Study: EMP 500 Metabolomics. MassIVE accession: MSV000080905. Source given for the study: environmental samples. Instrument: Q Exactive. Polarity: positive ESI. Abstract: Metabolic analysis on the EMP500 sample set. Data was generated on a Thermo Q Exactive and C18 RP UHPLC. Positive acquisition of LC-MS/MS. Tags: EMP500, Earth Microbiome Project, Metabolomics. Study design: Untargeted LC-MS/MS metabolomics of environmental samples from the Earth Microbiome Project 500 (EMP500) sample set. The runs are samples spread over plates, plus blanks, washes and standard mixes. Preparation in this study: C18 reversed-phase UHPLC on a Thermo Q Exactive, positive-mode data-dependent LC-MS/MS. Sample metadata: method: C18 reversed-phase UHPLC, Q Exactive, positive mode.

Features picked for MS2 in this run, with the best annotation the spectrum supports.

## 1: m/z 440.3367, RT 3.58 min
strong (>30%): 85.0286 [C4H5O2+] 440.3373 [C25H46NO5+ precursor]
medium (5-30%): 60.0812 [C3H10N+] 81.0701 [C6H9+] 95.0855 [C7H11+] 67.0547 [C5H7+] 121.1013 [C9H13+] 69.0704 [C5H9+] 109.1014 [C8H13+] 135.1171 [C10H15+] 55.0548 [C4H7+] 93.0700 [C7H9+] 144.1021 [C7H14NO2+] 107.0859 [C8H11+] 79.0545 [C6H7+] 133.1017 [C10H13+] 131.0857 [C10H11+]
weak (<5%): 91.0543 [C7H7+] 83.0858 [C6H11+] 105.0701 [C8H9+] 243.2117 145.1018 86.0319 74.0968 97.1013 198.1495 137.1328 57.0340
Best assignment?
Level 3: CAR 18:2;O | C25H45NO5 | [M+H]+. The places of the oxygens and of any double bond are not determined.

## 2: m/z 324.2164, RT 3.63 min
strong (>30%): 83.0493 105.0700 [C8H9+] 79.0544 [C6H7+] 111.0441 91.0543 [C7H7+] 81.0701 [C6H9+] 93.0700 [C7H9+] 119.0856 [C9H11+] 67.0546 [C5H7+] 129.0548 117.0699 [C9H9+] 131.0858 [C10H11+] 95.0856 [C7H11+] 107.0492 129.0697 [C10H9+] 169.1014 [C13H13+] 145.1014 [C11H13+] 143.0856 [C11H11+] 133.1012 [C10H13+] 121.1012 [C9H13+] 171.1169 [C13H15+] 157.1015 [C12H13+] 155.0856 [C12H11+] 107.0856 [C8H11+] 211.1483 183.1165
medium (5-30%): 159.1171 [C12H15+] 147.1169 [C11H15+]
Which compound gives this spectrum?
Level 3: related to the [M+H-H2O]+ ion of Prostaglandin E2 Ethanolamide, CCCCCC(O)C=CC1C(O)CC(=O)C1CC=CCCCC(=O)NCCO, with -C4H6 (-54.0470 Da). That gives C18H30NO4+. The link is tentative.

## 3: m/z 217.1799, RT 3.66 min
strong (>30%): 149.1327 [C11H17+ (CH8O3 lost)] 83.0857 [C6H11+] 69.0702 [C5H9+] 167.1433 [C11H19O+ (CH6O2 lost)]
medium (5-30%): 107.0856 [C8H11+] 93.0700 [C7H9+] 97.1012 [C7H13+] 95.0857 [C7H11+] 81.0701 [C6H9+] 55.0548 [C4H7+] 97.0650 [C6H9O+] 109.1013 [C8H13+] 121.1014 [C9H13+ (C3H12O3 lost)] 111.0806 [C7H11O+] 67.0546 [C5H7+] 57.0704 [C4H9+] 77.0058 125.0961 71.0858 [C5H11+] 79.0546 [C6H7+] 157.1015 71.0494 [C4H7O+] 91.0212 123.1171 [C9H15+ (C3H10O3 lost)] 185.1534 [C11H21O2+ (CH4O lost)]
weak (<5%): 111.1170 [C8H15+] 125.1325 [C9H17+ (C3H8O3 lost)] 85.1015 [C6H13+]
Annotation?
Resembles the [M+H]+ spectrum of Dodecanedioic acid (O=C(O)CCCCCCCCCCC(=O)O, m/z 231.1591); the precursor differs by +H2 -O. Likely C12H24O3, observed as [M+H]+. Probably a carbonyl reduced to CH2; the site is not known. The link is tentative.

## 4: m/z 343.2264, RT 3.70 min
strong (>30%): 85.0286 [C4H5O2+] 147.1171 [C11H15+] 91.0544 [C7H7+] 343.2271 [C20H32NaO3+ precursor] 325.2162 105.0700 [C8H9+] 119.0856 [C9H11+] 81.0700 [C6H9+]
medium (5-30%): 95.0856 [C7H11+] 117.0699 [C9H9+] 143.0856 [C11H11+] 129.0701 [C10H9+] 131.0857 [C10H11+] 93.0701 [C7H9+] 107.0856 [C8H11+] 157.1014 [C12H13+] 67.0546 [C5H7+] 133.1015 [C10H13+] 171.1165 [C13H15+] 145.1015 [C11H13+] 121.1008 [C9H13+] 79.0545 [C6H7+] 169.1011 [C13H13+] 109.1010 [C8H13+] 141.0698 [C11H9+] 173.1322 [C13H17+] 227.1796 [C17H23+] 183.1174 [C14H15+]
Best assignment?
The ion is C20H32NaO3+. Another ion of the same compound would help confirm this.

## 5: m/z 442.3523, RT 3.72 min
strong (>30%): 85.0286 [C4H5O2+] 442.3531 [C25H48NO5+ precursor]
medium (5-30%): 60.0813 [C3H10N+] 69.0703 [C5H9+] 83.0857 [C6H11+] 97.1013 [C7H13+]
weak (<5%): 144.1021 [C7H14NO2+] 55.0548 81.0701 95.0856 109.1013 123.1168 111.1171 245.2267 67.0546 86.0318 263.2366 121.1012 57.0704 57.0340 161.1330 157.0497 147.1173 105.0699 93.0699 133.1010 119.0854
What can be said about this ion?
[M+H]+ of CAR 18:1;O, C25H47NO5 (rule-based lipid annotation). Only the carbons, unsaturation and extra oxygens of the chain are known.
